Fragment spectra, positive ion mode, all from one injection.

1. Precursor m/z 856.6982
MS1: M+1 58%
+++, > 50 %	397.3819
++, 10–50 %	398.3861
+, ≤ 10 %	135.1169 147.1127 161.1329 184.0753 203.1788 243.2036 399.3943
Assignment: [M+NH4]+ of C53H90O7. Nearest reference: *OCC1OC(OC2CCC3(C)C(=CCC4C3CCC3(C)C(C(C)CCC(CC)C(C)C)CCC43)C2)C(O)C(O)C1O with * = one 18:2 acyl chain; the fit is partial. The chain is known only by its carbons and double bonds. RT = 5.9 min Collision energy 20.
Fragment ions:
  135.1169: C10H15+
  161.1329: C12H17+
  184.0753: C12H10NO+
  203.1788: C15H23+
  397.3819: C29H49+

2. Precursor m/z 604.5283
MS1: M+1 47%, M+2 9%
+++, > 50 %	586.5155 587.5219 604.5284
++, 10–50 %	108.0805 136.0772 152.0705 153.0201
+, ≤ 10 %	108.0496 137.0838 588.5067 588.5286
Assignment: C38H70NO4+ fits the precursor and fragments; [M+H]+ of C38H69NO4. Structure not assigned. RT = 5.9 min Collision energy 20.
Fragment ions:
  108.0805: C7H10N+
  136.0772: C8H10NO+
  152.0705: C8H10NO2+
  586.5155: C38H68NO3+ loss of H2O
  604.5284: C38H70NO4+ precursor

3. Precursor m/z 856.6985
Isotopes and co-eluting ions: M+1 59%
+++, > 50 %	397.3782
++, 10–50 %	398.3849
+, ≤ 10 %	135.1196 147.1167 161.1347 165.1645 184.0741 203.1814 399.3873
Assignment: [M+NH4]+ of C53H90O7. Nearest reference: *OCC1OC(OC2CCC3(C)C(=CCC4C3CCC3(C)C(C(C)CCC(CC)C(C)C)CCC43)C2)C(O)C(O)C1O with * = one 18:2 acyl chain; the fit is partial. RT = 5.9 min Collision energy 20.
Fragment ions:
  147.1167: C11H15+
  165.1645: C12H21+
  184.0741: C12H10NO+
  203.1814: C15H23+
  397.3782: C29H49+

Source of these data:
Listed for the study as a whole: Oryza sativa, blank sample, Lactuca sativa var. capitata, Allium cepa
Instrument: Waters Xevo G2 Q-Tof
Sample: growth med: soil (promix and vermiculite); organism: Allium tuberosum; tissue: leaf, stem
Project: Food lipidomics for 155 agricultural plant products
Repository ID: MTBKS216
